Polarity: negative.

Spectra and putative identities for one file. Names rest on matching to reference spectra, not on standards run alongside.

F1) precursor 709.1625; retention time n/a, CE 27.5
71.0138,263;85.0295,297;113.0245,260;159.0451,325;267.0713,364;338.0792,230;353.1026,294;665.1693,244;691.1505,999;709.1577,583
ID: Best formula C37H23FN8O7 as [M-H]-; not identified further.
Peak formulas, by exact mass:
  709.1577 = C37H22FN8O7- (precursor)
  691.1505 = C37H20FN8O6-
  665.1693 = C36H22FN8O5-
  267.0713 = C16H10FNO2-•
  159.0451 = C10H7O2-
  113.0245 = C5H5O3-
  85.0295 = C4H5O2-
  71.0138 = C3H3O2-

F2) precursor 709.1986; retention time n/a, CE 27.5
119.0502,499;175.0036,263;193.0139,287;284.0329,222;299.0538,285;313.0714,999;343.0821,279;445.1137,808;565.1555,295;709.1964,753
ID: C32H37O18-; most likely C32H38O18 as [M-H]-. No structure assigned.
Peak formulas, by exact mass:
  709.1964 = C32H37O18- (precursor)
  565.1555 = C26H29O14-
  445.1137 = C22H21O10-
  343.0821 = C18H15O7-
  313.0714 = C17H13O6-
  284.0329 = C15H8O6-•
  193.0139 = C9H5O5-
  119.0502 = C8H7O-

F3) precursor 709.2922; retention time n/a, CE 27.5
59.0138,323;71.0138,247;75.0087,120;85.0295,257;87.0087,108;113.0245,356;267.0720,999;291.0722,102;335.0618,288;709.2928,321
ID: Tentative composition C31H49O18-.
Peak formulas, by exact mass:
  709.2928 = C31H49O18- (precursor)
  335.0618 = C12H15O11-
  291.0722 = C11H15O9-
  267.0720 = C9H15O9-
  113.0245 = C5H5O3-
  87.0087 = C3H3O3-
  85.0295 = C4H5O2-
  75.0087 = C2H3O3-
  71.0138 = C3H3O2-
  59.0138 = C2H3O2-

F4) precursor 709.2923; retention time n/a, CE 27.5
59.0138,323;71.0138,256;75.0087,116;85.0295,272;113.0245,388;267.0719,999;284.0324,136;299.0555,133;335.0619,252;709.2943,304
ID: Tentative composition C31H49O18-.
Peak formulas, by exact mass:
  709.2943 = C31H49O18- (precursor)
  335.0619 = C12H15O11-
  284.0324 = C15H8O6-•
  267.0719 = C9H15O9-
  113.0245 = C5H5O3-
  85.0295 = C4H5O2-
  75.0087 = C2H3O3-
  71.0138 = C3H3O2-
  59.0138 = C2H3O2-

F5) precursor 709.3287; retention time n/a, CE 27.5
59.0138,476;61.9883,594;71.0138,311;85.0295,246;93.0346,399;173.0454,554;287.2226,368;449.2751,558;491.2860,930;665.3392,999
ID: Composition C32H53O17-; not identified further.
Peak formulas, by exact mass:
  665.3392 = C31H53O15-
  491.2860 = C24H43O10-
  449.2751 = C22H41O9-
  287.2226 = C16H31O4-
  173.0454 = C7H9O5-
  93.0346 = C6H5O-
  85.0295 = C4H5O2-
  71.0138 = C3H3O2-
  59.0138 = C2H3O2-

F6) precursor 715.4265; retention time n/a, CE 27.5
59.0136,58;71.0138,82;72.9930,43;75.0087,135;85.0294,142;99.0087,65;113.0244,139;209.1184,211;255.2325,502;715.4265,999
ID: C37H63O13-; most likely C37H64O13 as [M-H]-. No structure assigned.
Peak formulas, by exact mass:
  715.4265 = C37H63O13- (precursor)
  255.2325 = C16H31O2-
  209.1184 = C12H17O3-
  113.0244 = C5H5O3-
  99.0087 = C4H3O3-
  85.0294 = C4H5O2-
  75.0087 = C2H3O3-
  72.9930 = C2HO3-
  71.0138 = C3H3O2-
  59.0136 = C2H3O2-

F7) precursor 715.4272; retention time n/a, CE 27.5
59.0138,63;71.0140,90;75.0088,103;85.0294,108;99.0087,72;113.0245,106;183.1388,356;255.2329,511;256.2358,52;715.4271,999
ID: C37H63O13-; most likely C37H64O13 as [M-H]-. No structure assigned.
Peak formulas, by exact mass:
  715.4271 = C37H63O13- (precursor)
  255.2329 = C16H31O2-
  183.1388 = C11H19O2-
  113.0245 = C5H5O3-
  99.0087 = C4H3O3-
  85.0294 = C4H5O2-
  75.0088 = C2H3O3-
  71.0140 = C3H3O2-
  59.0138 = C2H3O2-

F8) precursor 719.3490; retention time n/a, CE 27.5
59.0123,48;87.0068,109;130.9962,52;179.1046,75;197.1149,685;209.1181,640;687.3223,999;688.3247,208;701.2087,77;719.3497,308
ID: No annotation.

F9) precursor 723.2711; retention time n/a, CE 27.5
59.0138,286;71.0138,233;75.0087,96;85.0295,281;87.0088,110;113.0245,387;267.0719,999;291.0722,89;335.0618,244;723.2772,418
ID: Precursor ion composition C31H47O19-; no structure assigned.
Peak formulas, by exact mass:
  723.2772 = C31H47O19- (precursor)
  335.0618 = C12H15O11-
  291.0722 = C11H15O9-
  267.0719 = C9H15O9-
  113.0245 = C5H5O3-
  87.0088 = C3H3O3-
  85.0295 = C4H5O2-
  75.0087 = C2H3O3-
  71.0138 = C3H3O2-
  59.0138 = C2H3O2-

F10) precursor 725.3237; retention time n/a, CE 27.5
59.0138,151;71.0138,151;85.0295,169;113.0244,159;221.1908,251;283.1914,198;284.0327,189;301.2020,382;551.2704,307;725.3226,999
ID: Level 4: C32H53O18-.
Peak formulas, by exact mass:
  725.3226 = C32H53O18- (precursor)
  551.2704 = C25H43O13-
  301.2020 = C16H29O5-
  284.0327 = C15H8O6-•
  283.1914 = C16H27O4-
  221.1908 = C15H25O-
  113.0244 = C5H5O3-
  85.0295 = C4H5O2-
  71.0138 = C3H3O2-
  59.0138 = C2H3O2-

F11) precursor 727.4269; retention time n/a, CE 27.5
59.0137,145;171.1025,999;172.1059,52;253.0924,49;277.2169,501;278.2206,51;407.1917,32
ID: Unassigned.

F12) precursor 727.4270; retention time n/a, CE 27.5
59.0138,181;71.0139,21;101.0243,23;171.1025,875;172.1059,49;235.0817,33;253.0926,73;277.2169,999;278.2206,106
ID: Unknown.

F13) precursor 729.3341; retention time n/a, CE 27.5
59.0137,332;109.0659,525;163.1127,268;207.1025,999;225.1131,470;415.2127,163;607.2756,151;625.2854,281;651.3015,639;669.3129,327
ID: Tentative composition C35H53O16-.
Peak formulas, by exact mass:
  669.3129 = C33H49O14-
  651.3015 = C33H47O13-
  625.2854 = C31H45O13-
  607.2756 = C31H43O12-
  415.2127 = C24H31O6-
  225.1131 = C12H17O4-
  207.1025 = C12H15O3-
  163.1127 = C11H15O-
  109.0659 = C7H9O-
  59.0137 = C2H3O2-

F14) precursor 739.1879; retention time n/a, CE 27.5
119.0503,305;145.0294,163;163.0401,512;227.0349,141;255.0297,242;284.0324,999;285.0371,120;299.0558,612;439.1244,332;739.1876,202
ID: Composition C36H35O17-; not identified further.
Peak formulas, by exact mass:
  739.1876 = C36H35O17- (precursor)
  439.1244 = C20H23O11-
  299.0558 = C16H11O6-
  284.0324 = C15H8O6-•
  227.0349 = C13H7O4-
  163.0401 = C9H7O3-
  145.0294 = C9H5O2-
  119.0503 = C8H7O-

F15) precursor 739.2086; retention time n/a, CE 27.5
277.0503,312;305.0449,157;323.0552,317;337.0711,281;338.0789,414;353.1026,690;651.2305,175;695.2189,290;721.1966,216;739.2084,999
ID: C33H39O19-; most likely C33H40O19 as [M-H]-. No structure assigned.
Peak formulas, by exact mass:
  739.2084 = C33H39O19- (precursor)
  695.2189 = C32H39O17-
  651.2305 = C31H39O15-
  353.1026 = C20H17O6-
  338.0789 = C19H14O6-•
  337.0711 = C19H13O6-
  277.0503 = C17H9O4-

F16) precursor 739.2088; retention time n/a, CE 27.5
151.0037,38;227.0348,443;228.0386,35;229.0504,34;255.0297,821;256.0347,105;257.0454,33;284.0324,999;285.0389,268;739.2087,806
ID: Putatively Clitorin (C33H40O19, [M-H]-): c1(O)cc(O)cc2oc(-c3ccc(O)cc3)c(OC3OC(COC4OC(C)C(O)C(O)C4O)C(O)C(O)C3OC3OC(C)C(O)C(O)C3O)c(=O)c12 Regioisomers cannot be ruled out by MS2. (Phenylpropanoids and polyketides > Flavonoids).
Peak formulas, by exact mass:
  739.2087 = C33H39O19- (precursor)
  284.0324 = C15H8O6-•
  257.0454 = C14H9O5-
  229.0504 = C13H9O4-
  227.0348 = C13H7O4-

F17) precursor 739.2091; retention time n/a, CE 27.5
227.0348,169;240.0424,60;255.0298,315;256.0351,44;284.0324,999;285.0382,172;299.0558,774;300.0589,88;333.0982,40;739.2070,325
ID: C33H39O19-; most likely C33H40O19 as [M-H]-. No structure assigned. Likely class: Flavonoids.
Peak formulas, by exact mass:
  739.2070 = C33H39O19- (precursor)
  333.0982 = C17H17O7-
  299.0558 = C16H11O6-
  284.0324 = C15H8O6-•
  227.0348 = C13H7O4-

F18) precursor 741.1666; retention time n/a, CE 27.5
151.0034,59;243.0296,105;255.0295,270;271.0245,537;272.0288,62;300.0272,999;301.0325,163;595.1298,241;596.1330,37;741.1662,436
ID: C35H33O18-; most likely C35H34O18 as [M-H]-. No structure assigned. Likely class: Flavonoids.
Peak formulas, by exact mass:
  741.1662 = C35H33O18- (precursor)
  595.1298 = C26H27O16-
  300.0272 = C15H8O7-•
  243.0296 = C13H7O5-

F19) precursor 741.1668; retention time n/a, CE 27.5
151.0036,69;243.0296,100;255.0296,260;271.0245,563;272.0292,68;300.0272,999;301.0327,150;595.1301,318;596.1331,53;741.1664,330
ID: C35H33O18-; most likely C35H34O18 as [M-H]-. No structure assigned. Likely class: Flavonoids.
Peak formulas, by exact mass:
  741.1664 = C35H33O18- (precursor)
  595.1301 = C26H27O16-
  300.0272 = C15H8O7-•
  243.0296 = C13H7O5-

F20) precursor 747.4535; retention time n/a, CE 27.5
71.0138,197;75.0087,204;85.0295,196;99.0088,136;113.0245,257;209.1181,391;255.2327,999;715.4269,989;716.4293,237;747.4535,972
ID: C38H67O14-; most likely C38H68O14 as [M-H]-. No structure assigned.
Peak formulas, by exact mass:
  747.4535 = C38H67O14- (precursor)
  715.4269 = C37H63O13-
  255.2327 = C16H31O2-
  209.1181 = C12H17O3-
  113.0245 = C5H5O3-
  99.0088 = C4H3O3-
  85.0295 = C4H5O2-
  75.0087 = C2H3O3-
  71.0138 = C3H3O2-

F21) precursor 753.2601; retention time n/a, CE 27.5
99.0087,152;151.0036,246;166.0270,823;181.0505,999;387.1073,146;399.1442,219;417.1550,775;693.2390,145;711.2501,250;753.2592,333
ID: Composition C35H45O18-; not identified further. Likely class: Lignan glycosides.
Peak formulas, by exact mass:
  753.2592 = C35H45O18- (precursor)
  711.2501 = C33H43O17-
  693.2390 = C33H41O16-
  417.1550 = C22H25O8-
  399.1442 = C22H23O7-
  181.0505 = C9H9O4-
  166.0270 = C8H6O4-•
  99.0087 = C4H3O3-

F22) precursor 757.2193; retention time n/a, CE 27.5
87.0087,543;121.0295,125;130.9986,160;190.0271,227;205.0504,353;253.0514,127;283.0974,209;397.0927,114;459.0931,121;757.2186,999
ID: Composition C33H41O20-; not identified further.
Peak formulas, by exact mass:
  757.2186 = C33H41O20- (precursor)
  459.0931 = C22H19O11-
  397.0927 = C21H17O8-
  283.0974 = C17H15O4-
  253.0514 = C15H9O4-
  205.0504 = C11H9O4-
  190.0271 = C10H6O4-•
  130.9986 = C4H3O5-
  121.0295 = C7H5O2-
  87.0087 = C3H3O3-

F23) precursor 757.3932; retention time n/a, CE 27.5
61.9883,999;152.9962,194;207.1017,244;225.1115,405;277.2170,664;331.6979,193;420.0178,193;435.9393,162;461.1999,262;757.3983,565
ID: Unknown.

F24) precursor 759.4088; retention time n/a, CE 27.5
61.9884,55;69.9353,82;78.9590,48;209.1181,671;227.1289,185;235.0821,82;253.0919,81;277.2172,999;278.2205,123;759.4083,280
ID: Unknown.

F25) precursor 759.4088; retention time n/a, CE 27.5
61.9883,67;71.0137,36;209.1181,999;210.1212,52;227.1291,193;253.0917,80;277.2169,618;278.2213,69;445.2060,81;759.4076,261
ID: Unassigned.

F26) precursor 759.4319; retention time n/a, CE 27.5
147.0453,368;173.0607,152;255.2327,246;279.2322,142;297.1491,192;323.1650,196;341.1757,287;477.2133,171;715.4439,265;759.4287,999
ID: Unknown.

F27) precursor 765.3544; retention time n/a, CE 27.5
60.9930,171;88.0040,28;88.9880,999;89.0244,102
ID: Unassigned.

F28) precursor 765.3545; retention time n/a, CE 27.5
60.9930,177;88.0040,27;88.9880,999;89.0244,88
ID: No annotation.

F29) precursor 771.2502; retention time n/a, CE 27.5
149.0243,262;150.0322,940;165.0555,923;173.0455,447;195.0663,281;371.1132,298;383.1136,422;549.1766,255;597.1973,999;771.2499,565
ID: C38H43O17-; most likely C38H44O17 as [M-H]-. No structure assigned.
Peak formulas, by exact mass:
  771.2499 = C38H43O17- (precursor)
  597.1973 = C31H33O12-
  549.1766 = C30H29O10-
  383.1136 = C21H19O7-
  371.1132 = C20H19O7-
  195.0663 = C10H11O4-
  173.0455 = C7H9O5-
  165.0555 = C9H9O3-
  150.0322 = C8H6O3-•
  149.0243 = C8H5O3-

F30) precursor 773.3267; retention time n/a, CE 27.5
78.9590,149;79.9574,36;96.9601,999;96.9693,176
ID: Unknown.

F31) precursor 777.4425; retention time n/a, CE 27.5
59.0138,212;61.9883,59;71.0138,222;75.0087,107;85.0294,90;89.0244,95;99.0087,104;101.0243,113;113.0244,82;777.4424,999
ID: Composition C42H65O13-; not identified further. Likely class: Prenol lipids.
Peak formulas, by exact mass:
  777.4424 = C42H65O13- (precursor)
  113.0244 = C5H5O3-
  101.0243 = C4H5O3-
  99.0087 = C4H3O3-
  89.0244 = C3H5O3-
  85.0294 = C4H5O2-
  75.0087 = C2H3O3-
  71.0138 = C3H3O2-
  59.0138 = C2H3O2-

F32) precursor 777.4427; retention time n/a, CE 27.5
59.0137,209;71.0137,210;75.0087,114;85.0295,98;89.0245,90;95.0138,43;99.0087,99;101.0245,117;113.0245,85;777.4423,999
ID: Composition C42H65O13-; not identified further. Likely class: Prenol lipids.
Peak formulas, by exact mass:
  777.4423 = C42H65O13- (precursor)
  113.0245 = C5H5O3-
  101.0245 = C4H5O3-
  99.0087 = C4H3O3-
  95.0138 = C5H3O2-
  89.0245 = C3H5O3-
  85.0295 = C4H5O2-
  75.0087 = C2H3O3-
  71.0137 = C3H3O2-
  59.0137 = C2H3O2-

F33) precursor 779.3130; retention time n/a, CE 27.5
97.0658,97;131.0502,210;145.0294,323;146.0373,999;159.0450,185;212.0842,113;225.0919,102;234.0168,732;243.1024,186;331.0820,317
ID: No confident match or formula.

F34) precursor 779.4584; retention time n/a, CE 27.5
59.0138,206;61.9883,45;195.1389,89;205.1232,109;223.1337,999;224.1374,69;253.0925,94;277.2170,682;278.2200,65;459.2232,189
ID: Not annotated.

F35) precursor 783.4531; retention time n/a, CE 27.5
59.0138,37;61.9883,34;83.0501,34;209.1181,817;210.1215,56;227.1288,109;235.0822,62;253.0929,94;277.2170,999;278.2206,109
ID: No confident match or formula.

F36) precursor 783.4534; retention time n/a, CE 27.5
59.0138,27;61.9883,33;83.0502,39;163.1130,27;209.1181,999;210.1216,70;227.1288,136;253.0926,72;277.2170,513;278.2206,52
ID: Not annotated.

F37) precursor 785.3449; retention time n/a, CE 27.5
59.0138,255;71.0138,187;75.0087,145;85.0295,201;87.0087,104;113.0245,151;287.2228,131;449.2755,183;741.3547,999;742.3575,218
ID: C34H57O20-; most likely C34H58O20 as [M-H]-. No structure assigned.
Peak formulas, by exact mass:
  741.3547 = C33H57O18-
  449.2755 = C22H41O9-
  287.2228 = C16H31O4-
  113.0245 = C5H5O3-
  87.0087 = C3H3O3-
  85.0295 = C4H5O2-
  75.0087 = C2H3O3-
  71.0138 = C3H3O2-
  59.0138 = C2H3O2-

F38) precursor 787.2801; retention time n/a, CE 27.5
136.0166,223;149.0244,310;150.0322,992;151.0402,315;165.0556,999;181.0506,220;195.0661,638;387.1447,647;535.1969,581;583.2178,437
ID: C39H47O17-; most likely C39H48O17 as [M-H]-. No structure assigned. Likely class: Lignan glycosides.
Peak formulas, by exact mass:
  583.2178 = C31H35O11-
  535.1969 = C30H31O9-
  387.1447 = C21H23O7-
  195.0661 = C10H11O4-
  181.0506 = C9H9O4-
  165.0556 = C9H9O3-
  151.0402 = C8H7O3-
  150.0322 = C8H6O3-•
  149.0244 = C8H5O3-
  136.0166 = C7H4O3-•
